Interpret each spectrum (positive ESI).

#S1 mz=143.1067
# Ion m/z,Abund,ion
143.107,1.00,C8H15O2+ precursor
125.097,0.57,C8H13O+ (loss of H2O)
107.086,0.18,C8H11+ (loss of 2 H2O)
126.099,0.16,
98.106,0.14,
97.100,0.14,
85.064,0.11,C5H9O+ (loss of C3H6O)
83.085,0.09,C6H11+ (loss of C2H4O2)
101.064,0.06,
88.000,0.06,
86.067,0.06,
88.022,0.06,
84.962,0.06,
125.059,0.06,
95.047,0.05,
118.966,0.05,
106.970,0.05,
115.075,0.05,C6H11O2+ (loss of C2H4)
-> Composition C8H15O2+; not identified further. Class: Lactones. Retention 87 s.
Chance of each structure for C8H14O2 [M+H]+: CCCC1CCCC(=O)O1 0.17 | 4,4-dimethyloxepan-2-one, CC1(C)CCCOC(=O)C1 0.10 | gamma-Octanolactone, CCCCC1CCC(=O)O1 0.10 | none of these 0.63

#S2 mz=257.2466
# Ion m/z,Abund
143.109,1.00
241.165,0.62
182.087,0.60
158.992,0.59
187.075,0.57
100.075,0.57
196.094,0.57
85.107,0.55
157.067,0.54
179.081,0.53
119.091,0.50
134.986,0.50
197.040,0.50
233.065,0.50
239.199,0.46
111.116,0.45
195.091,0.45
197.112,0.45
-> No confident match or formula. Retention 128 s.

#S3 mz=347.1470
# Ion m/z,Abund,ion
211.075,1.00,C14H11O2+ (loss of C5H12O4)
185.081,0.47,C9H13O4+ (loss of C10H10O2)
311.129,0.43,C19H19O4+ (loss of 2 H2O)
253.087,0.37,C16H13O3+ (loss of C3H10O3)
212.077,0.34,
275.106,0.22,C19H15O2+ (loss of H8O4)
251.106,0.21,C17H15O2+ (loss of C2H8O4)
293.114,0.20,
225.090,0.18,C15H13O2+ (loss of C4H10O4)
183.080,0.17,C13H11O+ (loss of C6H12O5)
257.096,0.15,C19H13O+ (loss of H10O5)
181.066,0.15,C13H9O+ (loss of C6H14O5)
312.132,0.14,
153.054,0.13,
269.114,0.11,
229.101,0.10,C18H13+ (loss of CH10O6)
165.070,0.10,C13H9+ (loss of C6H14O6)
113.096,0.09,C7H13O+
-> Ion C19H23O6+, likely [M+H]+ of C19H22O6; structure open. Retention 176 s.
Chance of each structure for C19H22O6 [M+H]+: Oc1ccc2cc1-c1cc(ccc1O)CC(O)C(O)CC(O)C(O)C2 0.35 | Oc1ccc2cc1-c1cc(ccc1O)CC(O)C(O)C(O)CC(O)C2 0.11 | none of these 0.54

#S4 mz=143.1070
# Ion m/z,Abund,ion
143.107,1.00,C8H15O2+ precursor
125.096,0.73,C8H13O+ (loss of H2O)
97.101,0.52,C7H13+ (loss of CH2O2)
107.085,0.19,C8H11+ (loss of 2 H2O)
126.099,0.10,
85.064,0.09,
83.086,0.09,C6H11+ (loss of C2H4O2)
98.099,0.08,
81.068,0.08,
102.096,0.08,
91.030,0.07,
-> Ion C8H15O2+, likely [M+H]+ of C8H14O2; structure open. Class: Lactones. Retention 193 s.
Chance of each structure for C8H14O2 [M+H]+: CCCC1CCCC(=O)O1 0.38 | gamma-Octanolactone, CCCCC1CCC(=O)O1 0.12 | none of these 0.50

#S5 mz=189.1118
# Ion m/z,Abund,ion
189.111,1.00,C9H17O4+ precursor
171.101,0.56,C9H15O3+ (loss of H2O)
125.096,0.51,C8H13O+ (loss of CH2O2 + H2O)
97.100,0.28,C7H13+ (loss of C2H4O4)
107.086,0.15,C8H11+ (loss of CH6O4)
147.098,0.12,
153.090,0.11,
101.097,0.10,C6H13O+ (loss of C3H4O3)
174.070,0.09,
126.103,0.08,
171.137,0.08,
165.118,0.07,
143.112,0.06,
135.080,0.06,C9H11O+ (loss of 3 H2O)
184.086,0.06,
173.130,0.06,
108.087,0.06,
182.079,0.06,
-> Composition C9H17O4+; not identified further. Retention 204 s.
Chance of each structure for C9H16O4 [M+H]+: Azelaic acid, O=C(O)CCCCCCCC(=O)O 0.32 | none of these 0.68

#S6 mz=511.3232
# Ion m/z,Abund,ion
267.157,1.00,C13H24NaO4+
181.049,0.20,C9H9O4+
268.159,0.14,
269.165,0.04,
265.140,0.04,C13H22NaO4+
509.284,0.03,
182.054,0.03,
267.120,0.03,
301.133,0.02,
285.136,0.02,
327.164,0.02,
199.058,0.02,
241.067,0.02,
266.137,0.02,
343.102,0.02,
249.147,0.02,
283.083,0.02,
186.106,0.02,
-> Composition C26H48NaO8+; not identified further. Retention 207 s.

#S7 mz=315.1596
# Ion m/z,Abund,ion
107.049,1.00,C7H7O+
133.064,0.85,C9H9O+ (loss of C10H14O3)
279.138,0.48,C19H19O2+ (loss of 2 H2O)
297.148,0.44,C19H21O3+ (loss of H2O)
223.074,0.41,
211.075,0.38,C14H11O2+ (loss of C5H12O2)
237.092,0.35,C16H13O2+ (loss of C3H10O2)
313.233,0.30,
225.090,0.27,C15H13O2+ (loss of C4H10O2)
199.079,0.23,
161.094,0.20,
296.138,0.19,
261.130,0.19,
195.077,0.18,
280.145,0.17,C19H20O2+•
191.106,0.17,C12H15O2+ (loss of C7H8O2)
251.108,0.16,C17H15O2+ (loss of C2H8O2)
147.079,0.16,
-> Composition C19H23O4+; not identified further. Retention 218 s.

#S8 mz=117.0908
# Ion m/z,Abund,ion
117.091,1.00,C6H13O2+ precursor
89.060,0.12,C4H9O2+ (loss of C2H4)
87.045,0.06,C4H7O2+ (loss of C2H6)
83.048,0.05,
75.044,0.04,C3H7O2+ (loss of C3H6)
85.056,0.03,
76.045,0.02,
99.080,0.02,C6H11O+ (loss of H2O)
98.975,0.01,
99.040,0.01,
90.063,0.01,
-> Ion C6H13O2+, likely [M+H]+ of C6H12O2; structure open. Class: Fatty Acyls. Retention 229 s.
Chance of each structure for C6H12O2 [M+H]+: hexanoate, CCCCCC(=O)O 0.37 | 4-Methylvaleric acid, CC(C)CCC(=O)O 0.07 | 2-Methylvaleric Acid, CCCC(C)C(=O)O 0.04 | 2,2-dimethylbutyric acid, CCC(C)(C)C(=O)O 0.03 | 2-ethylbutyric acid, CCC(CC)C(=O)O 0.03 | none of these 0.46

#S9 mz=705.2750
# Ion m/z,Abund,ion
181.050,1.00,C9H9O4+
343.103,0.29,C15H19O9+
182.052,0.13,
199.060,0.11,C9H11O5+
325.091,0.07,C15H17O8+
137.060,0.06,C8H9O2+
327.157,0.05,
344.106,0.03,
155.069,0.03,
365.196,0.03,
351.213,0.03,
177.088,0.03,
183.053,0.02,
133.065,0.02,
200.062,0.02,
345.105,0.02,
203.103,0.02,
367.206,0.02,
-> Composition C35H45O15+; not identified further. Class: Lignan glycosides. Retention 232 s.

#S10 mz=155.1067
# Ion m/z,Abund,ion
155.106,1.00,C9H15O2+ precursor
137.097,0.28,C9H13O+ (loss of H2O)
95.086,0.27,C7H11+ (loss of C2H4O2)
109.101,0.19,C8H13+ (loss of CH2O2)
119.086,0.08,C9H11+ (loss of 2 H2O)
113.058,0.07,
96.088,0.06,
85.029,0.06,C4H5O2+ (loss of C5H10)
93.070,0.06,C7H9+ (loss of C2H6O2)
99.044,0.05,C5H7O2+ (loss of C4H8)
110.104,0.04,
99.082,0.04,
127.112,0.03,C8H15O+ (loss of CO)
138.100,0.03,
101.059,0.02,C5H9O2+ (loss of C4H6)
137.127,0.02,
100.089,0.02,
113.101,0.02,
-> Composition C9H15O2+; not identified further. Retention 233 s.

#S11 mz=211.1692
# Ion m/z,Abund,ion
109.100,1.00,C8H13+ (loss of C5H10O2)
135.116,0.81,C10H15+ (loss of C3H8O2)
175.149,0.75,C13H19+ (loss of 2 H2O)
193.158,0.63,C13H21O+ (loss of H2O)
211.170,0.63,C13H23O2+ precursor
137.097,0.24,C9H13O+ (loss of C4H10O)
133.100,0.23,
151.111,0.21,C10H15O+ (loss of C3H8O)
123.080,0.19,C8H11O+ (loss of C5H12O)
107.084,0.19,
136.119,0.16,
138.101,0.15,
152.119,0.14,
134.101,0.13,
192.141,0.13,
85.065,0.12,C5H9O+ (loss of C8H14O)
193.119,0.12,
109.065,0.12,C7H9O+ (loss of C6H14O)
-> Composition C13H23O2+; not identified further. Retention 239 s.

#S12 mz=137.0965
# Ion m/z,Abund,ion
137.096,1.00,C9H13O+ precursor
93.070,0.27,C7H9+ (loss of C2H4O)
109.102,0.26,C8H13+ (loss of CO)
119.088,0.15,
109.040,0.15,
95.086,0.15,C7H11+ (loss of C2H2O)
96.089,0.13,
94.066,0.13,
79.055,0.12,C6H7+ (loss of C3H6O)
119.059,0.11,
95.066,0.07,
-> Composition C9H13O+; not identified further. Retention 241 s.
Chance of each structure for C9H12O [M+H]+: cyclonona-3,7-dien-1-one, O=C1CC=CCCC=CC1 0.08 | non-6-en-3-yn-2-one, CCC=CCC#CC(C)=O 0.06 | nonatrienal, CCC=CC=CC=CC=O 0.06 | 1,4-dimethylcyclohexa-2,4-diene-1-carbaldehyde, CC1=CCC(C)(C=O)C=C1 0.03 | none of these 0.77

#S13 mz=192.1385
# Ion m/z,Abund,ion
192.139,1.00,C12H18NO+ precursor
119.050,0.33,C8H7O+ (loss of C4H11N)
120.053,0.08,
133.100,0.05,
175.150,0.04,
167.978,0.04,
91.054,0.04,C7H7+ (loss of C5H11NO)
105.071,0.04,
164.149,0.03,
141.978,0.03,
174.091,0.03,
149.949,0.03,
100.076,0.03,C5H10NO+ (loss of C7H8)
188.028,0.02,
112.989,0.02,
144.063,0.02,
149.969,0.02,
187.029,0.02,
-> Composition C12H18NO+; not identified further. Retention 277 s.

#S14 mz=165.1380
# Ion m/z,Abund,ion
111.117,1.00,C8H15+ (loss of C2H2N2)
138.127,0.73,C9H16N+ (loss of HCN)
82.066,0.34,C5H8N+ (loss of C5H9N)
96.080,0.22,C6H10N+ (loss of C4H7N)
112.118,0.19,
139.129,0.18,
121.102,0.12,C9H13+ (loss of CH4N2)
155.083,0.12,
124.085,0.12,
125.092,0.12,
95.086,0.11,C7H11+ (loss of C3H6N2)
149.077,0.11,
102.968,0.11,
109.105,0.10,
123.968,0.10,
117.968,0.10,
111.145,0.10,
123.117,0.09,C9H15+ (loss of CH2N2)
-> Ion C10H17N2+, likely [M+H]+ of C10H16N2; structure open. Retention 278 s.
Chance of each structure for C10H16N2 [M+H]+: 2,5-diisocyano-2,5-dimethylhexane, [C-]#[N+]C(C)(C)CCC(C)(C)[N+]#[C-] 0.30 | 1,8-diisocyanooctane, [C-]#[N+]CCCCCCCC[N+]#[C-] 0.15 | 2,2,5,5-tetramethylhexanedinitrile, CC(C)(C#N)CCC(C)(C)C#N 0.11 | 2,5-diisocyano-2,4-dimethylhexane, [C-]#[N+]C(C)C(C)CC(C)(C)[N+]#[C-] 0.05 | none of these 0.39

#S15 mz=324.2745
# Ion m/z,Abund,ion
307.249,1.00,C16H35O5+ (loss of NH3)
308.250,0.27,
133.085,0.22,C6H13O3+ (loss of C10H25NO2)
195.123,0.16,C8H19O5+ (loss of C8H19N)
89.060,0.15,C4H9O2+
201.186,0.08,
177.110,0.06,
151.100,0.04,
324.271,0.04,C16H38NO5+ precursor
291.197,0.04,
245.204,0.03,
157.159,0.03,
196.121,0.03,
309.253,0.03,
107.071,0.03,
94.079,0.03,
97.101,0.03,
303.158,0.03,
-> Ion C16H38NO5+, likely [M+NH4]+ of C16H34O5; structure open. Class: Organooxygen compounds. Retention 330 s.
Chance of each structure for C16H34O5 [M+NH4]+: CCCCCCCCOCCOCCOCCOCCO 0.47 | 2-[2-[2-[2-(6-methylheptoxy)ethoxy]ethoxy]ethoxy]ethanol, CC(C)CCCCCOCCOCCOCCOCCO 0.11 | 2-[2-[2-[2-(5-methylheptoxy)ethoxy]ethoxy]ethoxy]ethanol, CCC(C)CCCCOCCOCCOCCOCCO 0.09 | 2-[2-[2-[2-(3-methylheptoxy)ethoxy]ethoxy]ethoxy]ethanol, CCCCC(C)CCOCCOCCOCCOCCO 0.06 | none of these 0.27

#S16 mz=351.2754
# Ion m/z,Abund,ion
351.274,1.00,C18H39O6+ precursor
133.086,0.78,C6H13O3+
89.060,0.67,C4H9O2+
239.150,0.44,C10H23O6+ (loss of C8H16)
201.184,0.39,C12H25O2+ (loss of C6H14O4)
177.112,0.24,C8H17O4+ (loss of C10H22O2)
157.158,0.15,C10H21O+ (loss of C8H18O5)
113.134,0.12,
134.089,0.10,
245.210,0.09,C14H29O3+ (loss of C4H10O3)
221.139,0.08,C10H21O5+ (loss of C8H18O)
90.063,0.08,
117.091,0.07,C6H13O2+
307.250,0.07,
151.097,0.06,C6H15O4+
195.123,0.06,C8H19O5+ (loss of C10H20O)
215.165,0.06,
202.190,0.05,
-> Ion C18H39O6+, likely [M+H]+ of C18H38O6; structure open. Class: Organooxygen compounds. Retention 333 s.
Chance of each structure for C18H38O6 [M+H]+: 3,6,9,12,15-Pentaoxatricosan-1-ol, CCCCCCCCOCCOCCOCCOCCOCCO 0.27 | none of these 0.73

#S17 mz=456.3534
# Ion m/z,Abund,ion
439.327,1.00,C22H47O8+ (loss of NH3)
456.352,0.95,C22H50NO8+ precursor
133.085,0.37,C6H13O3+
440.330,0.30,
89.059,0.26,C4H9O2+
177.110,0.21,
201.185,0.17,C12H25O2+
245.213,0.13,C17H27N+•
327.202,0.12,C14H31O8+ (loss of C8H19N)
97.102,0.09,C7H13+
117.092,0.08,
131.086,0.08,C10H11+
277.173,0.08,
221.134,0.07,
202.188,0.07,
420.248,0.07,
277.216,0.07,
157.158,0.07,
-> Ion C22H50NO8+, likely [M+NH4]+ of C22H46O8; structure open. Class: Organooxygen compounds. Retention 335 s.
Chance of each structure for C22H46O8 [M+NH4]+: CCCCCCCCOCCOCCOCCOCCOCCOCCOCCO 0.27 | CCCCC(CC)COCCOCCOCCOCCOCCOCCOCCO 0.03 | none of these 0.70

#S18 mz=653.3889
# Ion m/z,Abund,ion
327.198,1.00,
345.209,0.97,C18H33O4S+
309.187,0.25,C18H29O2S+
651.404,0.16,
346.212,0.16,
91.054,0.16,C7H7+
131.106,0.16,
328.203,0.14,
310.189,0.10,
347.205,0.09,C21H31O2S+
409.236,0.08,
427.244,0.08,
293.210,0.07,C18H29O3+
239.132,0.07,C10H23O4S+
253.155,0.07,
105.072,0.07,
345.259,0.07,
368.223,0.07,
-> Composition C36H61O6S2+; not identified further. Class: Benzene and substituted derivatives. Retention 361 s.

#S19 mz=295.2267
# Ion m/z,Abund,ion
277.216,1.00,C18H29O2+ (loss of H2O)
295.226,0.24,C18H31O3+ precursor
179.142,0.20,C12H19O+ (loss of C6H12O2)
161.133,0.14,C12H17+ (loss of C6H14O3)
278.218,0.12,
109.100,0.10,
99.079,0.09,C6H11O+ (loss of C12H20O2)
93.069,0.08,
147.117,0.08,C11H15+ (loss of C7H16O3)
151.109,0.07,
135.116,0.07,
133.101,0.07,C10H13+ (loss of C8H18O3)
153.091,0.07,
107.084,0.06,
95.052,0.06,
81.070,0.06,C6H9+
149.133,0.06,C11H17+ (loss of C7H14O3)
121.102,0.06,C9H13+ (loss of C9H18O3)
-> [M+H]+ of C18H30O3. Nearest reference: FA 18:3;O; the fit is partial. Only the carbons, unsaturation and extra oxygens of the chain are known. Compound class: fatty acid. Retention 386 s.

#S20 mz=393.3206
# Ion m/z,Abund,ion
239.150,1.00,C10H23O6+ (loss of C11H22)
133.087,0.29,
89.059,0.28,
240.152,0.15,
177.110,0.12,
393.317,0.10,C21H45O6+ precursor
151.097,0.08,C6H15O4+
107.084,0.05,
195.123,0.05,C8H19O5+ (loss of C13H26O)
241.154,0.04,
221.134,0.04,
95.090,0.04,
149.018,0.03,
163.117,0.03,
109.101,0.03,
291.260,0.03,
374.198,0.03,
107.071,0.03,
-> Ion C21H45O6+, likely [M+H]+ of C21H44O6; structure open. Retention 392 s.
Chance of each structure for C21H44O6 [M+H]+: 2-[2-[2-[2-(2-undecoxyethoxy)ethoxy]ethoxy]ethoxy]ethanol, CCCCCCCCCCCOCCOCCOCCOCCOCCO 0.18 | CCCCCCCCCC(C)OCCOCCOCCOCCOCCO 0.12 | none of these 0.70

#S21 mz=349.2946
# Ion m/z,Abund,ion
195.123,1.00,C8H19O5+ (loss of C11H22)
89.059,0.24,
133.086,0.22,
196.125,0.11,
177.112,0.10,
107.070,0.06,C4H11O3+
349.290,0.04,
134.090,0.03,
197.131,0.02,
155.174,0.02,
151.097,0.02,
335.282,0.02,
221.104,0.01,
271.203,0.01,
111.082,0.01,
193.119,0.01,
331.280,0.01,
147.116,0.01,
-> Ion C19H41O5+, likely [M+H]+ of C19H40O5; structure open. Retention 393 s.
Chance of each structure for C19H40O5 [M+H]+: 2-[2-[2-(2-undecoxyethoxy)ethoxy]ethoxy]ethanol, CCCCCCCCCCCOCCOCCOCCOCCO 0.07 | 2-[2-[2-(2-undecan-2-yloxyethoxy)ethoxy]ethoxy]ethanol, CCCCCCCCCC(C)OCCOCCOCCOCCO 0.06 | none of these 0.87

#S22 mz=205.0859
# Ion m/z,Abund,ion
149.024,1.00,C8H5O3+ (loss of C4H8)
144.107,0.19,
150.025,0.14,
178.107,0.13,
86.056,0.12,
109.061,0.10,
109.101,0.10,
149.091,0.09,
189.129,0.09,
121.030,0.09,
121.107,0.08,
162.077,0.07,
167.030,0.05,
151.101,0.03,
163.086,0.03,
-> Composition C12H13O3+; not identified further. Retention 397 s.

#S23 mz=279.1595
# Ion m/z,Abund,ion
149.024,1.00,C8H5O3+ (loss of C8H18O)
205.086,0.19,C12H13O3+ (loss of C4H10O)
150.026,0.10,
206.088,0.03,
279.159,0.02,C16H23O4+ precursor
167.034,0.02,C8H7O4+ (loss of C8H16)
121.027,0.02,
123.117,0.01,
-> Dibutyl phthalate, C16H22O4, [M+H]+, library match (level 2). SMILES C(=O)(OCCCC)c1ccccc1C(=O)OCCCC Alternative with the same formula: Diisobutyl phthalate (CC(C)COC(=O)c1ccccc1C(=O)OCC(C)C). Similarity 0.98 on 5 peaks. Retention 400 s.

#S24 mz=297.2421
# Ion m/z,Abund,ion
279.231,1.00,C18H31O2+ (loss of H2O)
169.122,0.35,C10H17O2+ (loss of C8H16O)
123.116,0.24,C9H15+ (loss of C9H18O3)
95.085,0.23,C7H11+
297.244,0.18,C18H33O3+ precursor
280.239,0.15,
109.101,0.13,C8H13+ (loss of C10H20O3)
147.116,0.09,
81.068,0.09,
113.095,0.08,C7H13O+ (loss of C11H20O2)
97.066,0.08,C6H9O+
195.140,0.07,
261.219,0.07,
257.245,0.07,
151.146,0.06,
149.133,0.06,C11H17+ (loss of C7H16O3)
139.112,0.05,C9H15O+ (loss of C9H18O2)
151.111,0.05,
-> Composition C18H33O3+; not identified further. Retention 400 s.

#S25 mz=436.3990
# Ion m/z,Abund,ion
419.372,1.00,C24H51O5+ (loss of NH3)
195.122,0.30,C8H19O5+
420.378,0.29,
133.086,0.15,
177.113,0.06,
436.394,0.06,
89.060,0.06,
375.339,0.05,
149.133,0.05,C11H17+
421.375,0.05,
151.147,0.04,
173.129,0.04,
109.100,0.03,
395.352,0.03,
247.211,0.03,
315.243,0.03,
135.117,0.03,
300.244,0.03,
-> Ion C24H54NO5+, likely [M+NH4]+ of C24H50O5; structure open. Class: Organooxygen compounds. Retention 500 s.
Chance of each structure for C24H50O5 [M+NH4]+: 2-[2-[2-(2-hexadecoxyethoxy)ethoxy]ethoxy]ethanol, CCCCCCCCCCCCCCCCOCCOCCOCCOCCO 0.50 | none of these 0.50

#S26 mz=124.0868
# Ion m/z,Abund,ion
124.087,1.00,C6H10N3+ precursor
83.059,0.02,C4H7N2+ (loss of C2H3N)
107.061,0.01,C6H7N2+ (loss of NH3)
98.006,0.01,
-> Composition C6H10N3+; not identified further. Retention 567 s.

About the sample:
Listed for the study as a whole: Homo sapiens, environmental samples
Acquired on: maXis
Preparation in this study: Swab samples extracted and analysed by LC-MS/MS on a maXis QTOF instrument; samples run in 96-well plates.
Material: house floor surface
Data set: Amazon skin and environmental samples
